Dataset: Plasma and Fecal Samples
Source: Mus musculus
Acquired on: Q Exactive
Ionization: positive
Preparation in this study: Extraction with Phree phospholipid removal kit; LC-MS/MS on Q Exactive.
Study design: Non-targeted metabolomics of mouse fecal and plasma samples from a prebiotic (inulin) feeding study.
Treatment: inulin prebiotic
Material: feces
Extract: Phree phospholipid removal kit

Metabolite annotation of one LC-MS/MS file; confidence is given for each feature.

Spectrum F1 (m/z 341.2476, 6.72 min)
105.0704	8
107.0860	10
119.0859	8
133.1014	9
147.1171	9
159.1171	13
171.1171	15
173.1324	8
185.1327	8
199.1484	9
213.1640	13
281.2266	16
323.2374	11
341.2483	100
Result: The ion is C23H33O2+. Class: Steroids and steroid derivatives. (p = 1.00).
Assigned peaks: 105.0704 C8H9+; 107.0860 C8H11+; 119.0859 C9H11+; 133.1014 C10H13+; 147.1171 C11H15+; 159.1171 C12H15+; 171.1171 C13H15+; 173.1324 C13H17+; 185.1327 C14H17+; 199.1484 C15H19+; 213.1640 C16H21+; 281.2266 C21H29+; 323.2374 C23H31O+; 341.2483 C23H33O2+ precursor

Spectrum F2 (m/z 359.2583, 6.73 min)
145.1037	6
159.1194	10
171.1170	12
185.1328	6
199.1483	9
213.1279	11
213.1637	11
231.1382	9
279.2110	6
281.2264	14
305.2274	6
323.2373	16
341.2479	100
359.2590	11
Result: The ion is C23H35O3+. (p = 1.00).
Assigned peaks: 171.1170 C13H15+; 185.1328 C14H17+; 199.1483 C15H19+; 213.1279 C15H17O+; 213.1637 C16H21+; 231.1382 C15H19O2+; 279.2110 C21H27+; 281.2264 C21H29+; 305.2274 C23H29+; 323.2373 C23H31O+; 341.2479 C23H33O2+; 359.2590 C23H35O3+ precursor

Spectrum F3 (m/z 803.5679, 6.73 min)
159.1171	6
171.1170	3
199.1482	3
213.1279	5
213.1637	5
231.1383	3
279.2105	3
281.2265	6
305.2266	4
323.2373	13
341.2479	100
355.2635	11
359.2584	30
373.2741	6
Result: Not annotated.

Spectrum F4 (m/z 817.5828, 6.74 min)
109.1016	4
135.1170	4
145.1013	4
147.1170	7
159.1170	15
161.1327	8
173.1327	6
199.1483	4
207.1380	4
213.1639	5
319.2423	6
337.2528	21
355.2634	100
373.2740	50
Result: The ion is C48H81O10+. Class: Steroids and steroid derivatives. (p = 1.00).
Chance of each structure for C24H40O5 [2M+H]+: Muricholic acid, CC(CCC(=O)O)C1CCC2C3C(O)C(O)C4CC(O)CCC4(C)C3CCC12C, p=0.30; none of these, p=0.70
Assigned peaks: 109.1016 C8H13+; 135.1170 C10H15+; 147.1170 C11H15+; 159.1170 C12H15+; 161.1327 C12H17+; 173.1327 C13H17+; 213.1639 C16H21+; 319.2423 C24H31+; 337.2528 C24H33O+; 355.2634 C24H35O2+; 373.2740 C24H37O3+

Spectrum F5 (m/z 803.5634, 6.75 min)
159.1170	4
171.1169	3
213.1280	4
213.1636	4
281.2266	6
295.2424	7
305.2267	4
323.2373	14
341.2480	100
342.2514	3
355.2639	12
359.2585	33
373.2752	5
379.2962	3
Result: No annotation.

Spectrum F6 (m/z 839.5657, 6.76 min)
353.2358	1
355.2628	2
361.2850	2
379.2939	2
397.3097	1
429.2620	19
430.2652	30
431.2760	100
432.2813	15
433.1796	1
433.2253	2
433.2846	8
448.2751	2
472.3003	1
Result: The ion is C48H80NaO10+. (p = 1.00).
Assigned peaks: 429.2620 C24H38NaO5+

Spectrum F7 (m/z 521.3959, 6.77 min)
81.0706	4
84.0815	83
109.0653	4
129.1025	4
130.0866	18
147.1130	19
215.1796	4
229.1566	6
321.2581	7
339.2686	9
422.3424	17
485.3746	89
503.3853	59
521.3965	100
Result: C30H53N2O5+; most likely C30H52N2O5 as [M+H]+. No structure assigned. (p = 0.95).
Assigned peaks: 81.0706 C6H9+; 84.0815 C5H10N+; 109.0653 C7H9O+; 129.1025 C6H13N2O+; 130.0866 C6H12NO2+; 147.1130 C6H15N2O2+; 215.1796 C16H23+; 422.3424 C29H44NO+; 485.3746 C30H49N2O3+; 503.3853 C30H51N2O4+; 521.3965 C30H53N2O5+ precursor

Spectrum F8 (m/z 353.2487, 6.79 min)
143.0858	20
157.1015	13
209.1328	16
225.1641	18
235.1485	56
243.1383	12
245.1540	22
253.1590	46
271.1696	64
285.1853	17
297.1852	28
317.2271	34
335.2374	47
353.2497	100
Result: The ion is C24H33O2+. Possibly formed in the source. (p = 0.99).
Assigned peaks: 143.0858 C11H11+; 157.1015 C12H13+; 209.1328 C16H17+; 225.1641 C17H21+; 235.1485 C18H19+; 243.1383 C16H19O2+; 245.1540 C16H21O2+; 253.1590 C18H21O+; 271.1696 C18H23O2+; 285.1853 C19H25O2+; 297.1852 C20H25O2+; 317.2271 C24H29+; 335.2374 C24H31O+; 353.2497 C24H33O2+ precursor

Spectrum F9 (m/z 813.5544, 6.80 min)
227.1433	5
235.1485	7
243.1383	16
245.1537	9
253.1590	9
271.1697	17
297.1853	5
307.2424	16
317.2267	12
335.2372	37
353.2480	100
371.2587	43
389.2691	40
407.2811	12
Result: The ion is C48H77O10+. (p = 1.00).
Assigned peaks: 227.1433 C16H19O+; 235.1485 C18H19+; 243.1383 C16H19O2+; 245.1537 C16H21O2+; 253.1590 C18H21O+; 271.1697 C18H23O2+; 297.1853 C20H25O2+; 307.2424 C23H31+; 317.2267 C24H29+; 335.2372 C24H31O+; 353.2480 C24H33O2+; 371.2587 C24H35O3+; 389.2691 C24H37O4+; 407.2811 C24H39O5+

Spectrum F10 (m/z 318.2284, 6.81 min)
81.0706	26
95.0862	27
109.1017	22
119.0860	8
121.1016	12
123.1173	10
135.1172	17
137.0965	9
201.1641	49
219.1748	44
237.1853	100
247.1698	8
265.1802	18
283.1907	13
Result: C16H32NO5+; most likely C16H28O5 as [M+NH4]+. No structure assigned. (p = 0.98).
Assigned peaks: 81.0706 C6H9+; 95.0862 C7H11+; 109.1017 C8H13+; 119.0860 C9H11+; 121.1016 C9H13+; 123.1173 C9H15+; 135.1172 C10H15+; 137.0965 C9H13O+; 201.1641 C15H21+; 219.1748 C15H23O+; 237.1853 C15H25O2+; 247.1698 C16H23O2+; 265.1802 C16H25O3+; 283.1907 C16H27O4+

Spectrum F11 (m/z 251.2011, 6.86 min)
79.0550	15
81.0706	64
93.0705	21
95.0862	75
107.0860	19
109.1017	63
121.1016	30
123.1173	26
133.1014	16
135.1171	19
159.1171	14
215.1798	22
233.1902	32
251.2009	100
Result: The ion is C16H27O2+. (p = 1.00).
Assigned peaks: 79.0550 C6H7+; 81.0706 C6H9+; 93.0705 C7H9+; 95.0862 C7H11+; 107.0860 C8H11+; 109.1017 C8H13+; 121.1016 C9H13+; 123.1173 C9H15+; 133.1014 C10H13+; 135.1171 C10H15+; 215.1798 C16H23+; 233.1902 C16H25O+; 251.2009 C16H27O2+ precursor

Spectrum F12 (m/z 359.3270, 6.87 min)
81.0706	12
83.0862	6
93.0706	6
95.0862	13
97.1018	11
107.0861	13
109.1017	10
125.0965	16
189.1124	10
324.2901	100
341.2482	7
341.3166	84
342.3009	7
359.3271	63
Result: C20H43N2O3+; most likely C20H42N2O3 as [M+H]+. No structure assigned. (p = 0.85).
Chance of each structure for C20H42N2O3 [M+H]+: NCCCCNC(=O)CCCCCCCCC(O)CCCCCCO (in silico), p=0.08; NCCCCNC(=O)CCCCCCCC(O)CCCCCCCO (in silico), p=0.07; none of these, p=0.85
Assigned peaks: 81.0706 C6H9+; 83.0862 C6H11+; 93.0706 C7H9+; 95.0862 C7H11+; 97.1018 C7H13+; 107.0861 C8H11+; 109.1017 C8H13+; 125.0965 C8H13O+; 324.2901 C20H38NO2+; 341.3166 C20H41N2O2+; 342.3009 C20H40NO3+; 359.3271 C20H43N2O3+ precursor

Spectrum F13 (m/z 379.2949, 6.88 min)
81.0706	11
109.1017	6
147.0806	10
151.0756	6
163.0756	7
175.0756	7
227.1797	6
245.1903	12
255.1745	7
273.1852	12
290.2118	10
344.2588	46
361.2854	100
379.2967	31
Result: C22H39N2O3+; most likely C22H38N2O3 as [M+H]+. No structure assigned. (p = 0.91).
Assigned peaks: 81.0706 C6H9+; 109.1017 C8H13+; 147.0806 C10H11O+; 151.0756 C9H11O2+; 163.0756 C10H11O2+; 175.0756 C11H11O2+; 245.1903 C17H25O+; 290.2118 C18H28NO2+; 344.2588 C22H34NO2+; 361.2854 C22H37N2O2+; 379.2967 C22H39N2O3+ precursor

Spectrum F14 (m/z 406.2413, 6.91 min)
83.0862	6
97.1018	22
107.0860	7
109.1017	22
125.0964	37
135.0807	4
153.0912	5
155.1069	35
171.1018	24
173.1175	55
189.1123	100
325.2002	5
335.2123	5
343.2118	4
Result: C19H36NO8+; most likely C19H32O8 as [M+NH4]+. No structure assigned. (p = 0.96).
Chance of each structure for C19H32O8 [M+NH4]+: 9-(8-carboxyoctanoyloxymethoxy)-9-oxononanoic acid, O=C(O)CCCCCCCC(=O)OCOC(=O)CCCCCCCC(=O)O, p=0.20; O=C(O)CCCCCCCC(=O)OC(CCCCCCCC(=O)O)C(=O)O (in silico), p=0.03; none of these, p=0.77
Assigned peaks: 83.0862 C6H11+; 97.1018 C7H13+; 107.0860 C8H11+; 109.1017 C8H13+; 125.0964 C8H13O+; 153.0912 C9H13O2+; 155.1069 C9H15O2+; 171.1018 C9H15O3+; 173.1175 C9H17O3+; 189.1123 C9H17O4+; 325.2002 C18H29O5+

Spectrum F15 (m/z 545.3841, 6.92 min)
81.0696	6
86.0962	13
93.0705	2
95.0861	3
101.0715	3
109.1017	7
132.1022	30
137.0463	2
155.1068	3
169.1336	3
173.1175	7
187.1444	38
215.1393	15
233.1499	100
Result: The ion is C28H53N2O8+. (p = 0.95).
Assigned peaks: 81.0696 C6H9+; 86.0962 C5H12N+; 109.1017 C8H13+; 132.1022 C6H14NO2+; 173.1175 C9H17O3+; 187.1444 C9H19N2O2+; 215.1393 C10H19N2O3+; 233.1499 C10H21N2O4+

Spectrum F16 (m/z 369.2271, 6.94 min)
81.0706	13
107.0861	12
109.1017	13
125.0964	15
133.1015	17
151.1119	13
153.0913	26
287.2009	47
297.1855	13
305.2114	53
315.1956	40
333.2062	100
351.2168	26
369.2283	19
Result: The ion is C20H33O6+. (p = 0.99).
Assigned peaks: 81.0706 C6H9+; 107.0861 C8H11+; 109.1017 C8H13+; 125.0964 C8H13O+; 133.1015 C10H13+; 151.1119 C10H15O+; 153.0913 C9H13O2+; 287.2009 C19H27O2+; 297.1855 C20H25O2+; 305.2114 C19H29O3+; 315.1956 C20H27O3+; 333.2062 C20H29O4+; 351.2168 C20H31O5+; 369.2283 C20H33O6+ precursor

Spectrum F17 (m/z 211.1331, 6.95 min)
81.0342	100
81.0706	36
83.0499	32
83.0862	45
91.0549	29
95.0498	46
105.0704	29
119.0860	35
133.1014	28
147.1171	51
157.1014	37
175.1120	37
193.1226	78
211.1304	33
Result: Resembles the [M+H-H2O]+ spectrum of Brassylic acid (O=C(O)CCCCCCCCCCCC(=O)O, m/z 227.1642); the precursor differs by -CH4. (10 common, 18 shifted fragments) That gives C12H19O3+. Treat the relationship as a lead only.
Assigned peaks: 81.0342 C5H5O+; 81.0706 C6H9+; 83.0499 C5H7O+; 83.0862 C6H11+; 91.0549 C7H7+; 95.0498 C6H7O+; 105.0704 C8H9+; 119.0860 C9H11+; 133.1014 C10H13+; 147.1171 C11H15+; 157.1014 C12H13+; 175.1120 C12H15O+; 193.1226 C12H17O2+

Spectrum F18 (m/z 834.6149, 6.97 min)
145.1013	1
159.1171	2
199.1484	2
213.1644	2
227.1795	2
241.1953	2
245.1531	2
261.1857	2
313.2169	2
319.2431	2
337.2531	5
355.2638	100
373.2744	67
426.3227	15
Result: The ion is C48H84NO10+. (p = 0.95).
Assigned peaks: 337.2531 C24H33O+; 355.2638 C24H35O2+; 373.2744 C24H37O3+; 426.3227 C24H44NO5+

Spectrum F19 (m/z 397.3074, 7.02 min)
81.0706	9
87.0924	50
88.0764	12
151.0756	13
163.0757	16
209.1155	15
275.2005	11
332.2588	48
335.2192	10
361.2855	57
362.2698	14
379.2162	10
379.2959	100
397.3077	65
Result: Tentative composition C22H41N2O4+. (p = 0.89).
Assigned peaks: 81.0706 C6H9+; 87.0924 C4H11N2+; 88.0764 C4H10NO+; 151.0756 C9H11O2+; 163.0757 C10H11O2+; 332.2588 C21H34NO2+; 361.2855 C22H37N2O2+; 362.2698 C22H36NO3+; 379.2959 C22H39N2O3+; 397.3077 C22H41N2O4+ precursor

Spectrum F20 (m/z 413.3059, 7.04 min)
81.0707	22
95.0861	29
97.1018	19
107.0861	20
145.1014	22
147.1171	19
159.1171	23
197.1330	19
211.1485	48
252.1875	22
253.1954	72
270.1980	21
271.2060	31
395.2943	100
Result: The ion is C27H41O3+. Possibly formed in the source. (p = 1.00).
Assigned peaks: 81.0707 C6H9+; 95.0861 C7H11+; 97.1018 C7H13+; 107.0861 C8H11+; 145.1014 C11H13+; 147.1171 C11H15+; 159.1171 C12H15+; 197.1330 C15H17+; 211.1485 C16H19+; 252.1875 C19H24+•; 253.1954 C19H25+; 270.1980 C19H26O+•; 271.2060 C19H27O+; 395.2943 C27H39O2+

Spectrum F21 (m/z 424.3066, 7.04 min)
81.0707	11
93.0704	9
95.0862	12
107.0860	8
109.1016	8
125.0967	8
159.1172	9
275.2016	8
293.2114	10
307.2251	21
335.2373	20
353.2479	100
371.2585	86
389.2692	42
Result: The ion is C24H42NO5+. (p = 1.00).
Assigned peaks: 81.0707 C6H9+; 93.0704 C7H9+; 95.0862 C7H11+; 107.0860 C8H11+; 109.1016 C8H13+; 125.0967 C8H13O+; 159.1172 C12H15+; 275.2016 C18H27O2+; 293.2114 C18H29O3+; 335.2373 C24H31O+; 353.2479 C24H33O2+; 371.2585 C24H35O3+; 389.2692 C24H37O4+

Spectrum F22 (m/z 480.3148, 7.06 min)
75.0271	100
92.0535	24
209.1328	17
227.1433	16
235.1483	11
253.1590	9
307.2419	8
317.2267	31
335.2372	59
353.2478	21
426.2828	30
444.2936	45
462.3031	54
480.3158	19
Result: The ion is C27H46NO4S+. (p = 1.00).
Assigned peaks: 75.0271 C3H7S+; 92.0535 C3H10NS+; 209.1328 C16H17+; 227.1433 C16H19O+; 235.1483 C18H19+; 253.1590 C18H21O+; 317.2267 C24H29+; 335.2372 C24H31O+; 353.2478 C24H33O2+; 426.2828 C27H40NOS+; 444.2936 C27H42NO2S+; 462.3031 C27H44NO3S+; 480.3158 C27H46NO4S+ precursor

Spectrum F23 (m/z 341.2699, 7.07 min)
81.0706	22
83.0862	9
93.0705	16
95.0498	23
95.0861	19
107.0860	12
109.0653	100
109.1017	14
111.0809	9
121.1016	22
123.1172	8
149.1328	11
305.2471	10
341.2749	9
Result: The ion is C20H37O4+. (p = 1.00).
Assigned peaks: 81.0706 C6H9+; 83.0862 C6H11+; 93.0705 C7H9+; 95.0498 C6H7O+; 95.0861 C7H11+; 107.0860 C8H11+; 109.0653 C7H9O+; 109.1017 C8H13+; 111.0809 C7H11O+; 121.1016 C9H13+; 123.1172 C9H15+; 149.1328 C11H17+; 305.2471 C20H33O2+

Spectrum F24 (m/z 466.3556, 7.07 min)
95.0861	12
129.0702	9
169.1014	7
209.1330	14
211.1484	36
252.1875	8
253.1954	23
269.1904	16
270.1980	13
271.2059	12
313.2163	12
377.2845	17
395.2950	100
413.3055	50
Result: The ion is C27H48NO5+. (p = 1.00).
Assigned peaks: 95.0861 C7H11+; 129.0702 C10H9+; 169.1014 C13H13+; 209.1330 C16H17+; 211.1484 C16H19+; 253.1954 C19H25+; 377.2845 C27H37O+; 395.2950 C27H39O2+; 413.3055 C27H41O3+

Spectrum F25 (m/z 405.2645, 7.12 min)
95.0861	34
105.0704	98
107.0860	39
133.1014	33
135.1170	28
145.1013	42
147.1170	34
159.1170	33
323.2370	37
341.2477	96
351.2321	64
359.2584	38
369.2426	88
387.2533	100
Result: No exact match. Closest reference: 12-Ketolithocholic acid, CC(CCC(=O)O)C1CCC2C3CCC4CC(O)CCC4(C)C3CC(=O)C12C ([M+H]+ 391.2843), shifted by +13.9793 (+O -H2). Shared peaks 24, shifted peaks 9. So [M+H]+ of C24H36O5. Treat the relationship as a lead only.
Assigned peaks: 95.0861 C7H11+; 105.0704 C8H9+; 107.0860 C8H11+; 133.1014 C10H13+; 135.1170 C10H15+; 145.1013 C11H13+; 147.1170 C11H15+; 159.1170 C12H15+; 323.2370 C23H31O+; 341.2477 C23H33O2+; 351.2321 C24H31O2+; 369.2426 C24H33O3+; 387.2533 C24H35O4+

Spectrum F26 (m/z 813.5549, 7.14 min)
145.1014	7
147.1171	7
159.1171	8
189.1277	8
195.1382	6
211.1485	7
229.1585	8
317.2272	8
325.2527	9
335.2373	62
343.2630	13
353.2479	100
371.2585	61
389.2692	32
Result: The ion is C48H77O10+. Class: Steroids and steroid derivatives. (p = 0.92).
Assigned peaks: 145.1014 C11H13+; 147.1171 C11H15+; 159.1171 C12H15+; 189.1277 C13H17O+; 195.1382 C12H19O2+; 211.1485 C16H19+; 229.1585 C16H21O+; 317.2272 C24H29+; 325.2527 C23H33O+; 335.2373 C24H31O+; 343.2630 C23H35O2+; 353.2479 C24H33O2+; 371.2585 C24H35O3+; 389.2692 C24H37O4+

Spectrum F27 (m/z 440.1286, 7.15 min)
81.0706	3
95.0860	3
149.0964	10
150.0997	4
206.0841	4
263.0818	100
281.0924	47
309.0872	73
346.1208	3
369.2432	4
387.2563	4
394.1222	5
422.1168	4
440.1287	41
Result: C22H22N3O5S+; most likely C22H21N3O5S as [M+H]+. No structure assigned. (p = 0.97).
Chance of each structure for C22H21N3O5S [M+H]+: CSCCC(NC(=O)c1cc2c([nH]c3ccccc32)c(-c2ccc(CO)o2)n1)C(=O)O (in silico), p=0.18; none of these, p=0.82
Assigned peaks: 149.0964 C10H13O+; 263.0818 C16H11N2O2+; 281.0924 C16H13N2O3+; 309.0872 C17H13N2O4+; 394.1222 C21H20N3O3S+; 440.1287 C22H22N3O5S+ precursor

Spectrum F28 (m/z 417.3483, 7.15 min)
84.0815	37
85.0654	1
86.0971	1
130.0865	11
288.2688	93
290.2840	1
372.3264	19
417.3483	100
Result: Level 4: C26H44N2O2 | [M+H]+.
Assigned peaks: 84.0815 C5H10N+; 130.0865 C6H12NO2+; 288.2688 C20H34N+; 372.3264 C25H42NO+; 417.3483 C26H45N2O2+ precursor

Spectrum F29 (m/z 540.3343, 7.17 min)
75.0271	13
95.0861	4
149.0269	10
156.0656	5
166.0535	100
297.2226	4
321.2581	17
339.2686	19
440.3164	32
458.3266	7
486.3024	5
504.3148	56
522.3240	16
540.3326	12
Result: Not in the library, but it fragments like Met-CDCA (CSCCC(NC(=O)CCC(C)C1CCC2C3C(O)CC4CC(O)CCC4(C)C3CCC12C)C(=O)O) offset by +15.9949 = +O. 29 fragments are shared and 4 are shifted. Ion C29H50NO6S+, neutral C29H49NO6S. The link is tentative.
Assigned peaks: 95.0861 C7H11+; 149.0269 C5H9O3S+; 166.0535 C5H12NO3S+; 339.2686 C24H35O+; 440.3164 C28H42NO3+; 504.3148 C29H46NO4S+; 522.3240 C29H48NO5S+; 540.3326 C29H50NO6S+ precursor

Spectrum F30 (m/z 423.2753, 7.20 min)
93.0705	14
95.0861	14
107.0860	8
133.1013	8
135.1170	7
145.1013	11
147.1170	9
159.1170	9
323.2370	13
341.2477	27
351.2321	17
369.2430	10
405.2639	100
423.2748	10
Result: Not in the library, but it fragments like a known compound (CC(CCC(=O)O)C1CCC2C3C(=O)C(O)C4CC(O)CCC4(C)C3CCC12C) offset by +15.9949 = +O. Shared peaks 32, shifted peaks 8. Formula C24H38O6, [M+H]+. The scaffold is a hypothesis.
Assigned peaks: 93.0705 C7H9+; 95.0861 C7H11+; 107.0860 C8H11+; 133.1013 C10H13+; 135.1170 C10H15+; 145.1013 C11H13+; 147.1170 C11H15+; 159.1170 C12H15+; 323.2370 C23H31O+; 351.2321 C24H31O2+; 369.2430 C24H33O3+; 405.2639 C24H37O5+; 423.2748 C24H39O6+ precursor

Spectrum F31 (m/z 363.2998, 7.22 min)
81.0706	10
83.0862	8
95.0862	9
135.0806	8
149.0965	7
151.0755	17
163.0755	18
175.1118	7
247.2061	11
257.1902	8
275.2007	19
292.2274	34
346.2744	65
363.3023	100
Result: The ion is C22H39N2O2+. (p = 0.97).
Assigned peaks: 81.0706 C6H9+; 83.0862 C6H11+; 95.0862 C7H11+; 135.0806 C9H11O+; 149.0965 C10H13O+; 151.0755 C9H11O2+; 163.0755 C10H11O2+; 175.1118 C12H15O+; 247.2061 C17H27O+; 275.2007 C18H27O2+; 292.2274 C18H30NO2+; 346.2744 C22H36NO2+; 363.3023 C22H39N2O2+ precursor

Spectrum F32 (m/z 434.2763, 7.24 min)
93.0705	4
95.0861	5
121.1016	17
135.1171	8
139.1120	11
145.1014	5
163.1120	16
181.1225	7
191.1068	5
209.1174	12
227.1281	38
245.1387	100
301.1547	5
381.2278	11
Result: C21H40NO8+; most likely C21H36O8 as [M+NH4]+. No structure assigned. (p = 0.90).
Assigned peaks: 93.0705 C7H9+; 95.0861 C7H11+; 121.1016 C9H13+; 135.1171 C10H15+; 139.1120 C9H15O+; 145.1014 C11H13+; 163.1120 C11H15O+; 181.1225 C11H17O2+; 191.1068 C12H15O2+; 209.1174 C12H17O3+; 227.1281 C12H19O4+; 245.1387 C12H21O5+; 381.2278 C21H33O6+

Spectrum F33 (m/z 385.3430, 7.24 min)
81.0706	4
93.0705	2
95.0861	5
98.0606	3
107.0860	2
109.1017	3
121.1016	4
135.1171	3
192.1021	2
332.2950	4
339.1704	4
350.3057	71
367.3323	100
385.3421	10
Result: C22H45N2O3+; most likely C22H44N2O3 as [M+H]+. No structure assigned. (p = 0.97).
Assigned peaks: 81.0706 C6H9+; 95.0861 C7H11+; 350.3057 C22H40NO2+; 367.3323 C22H43N2O2+; 385.3421 C22H45N2O3+ precursor
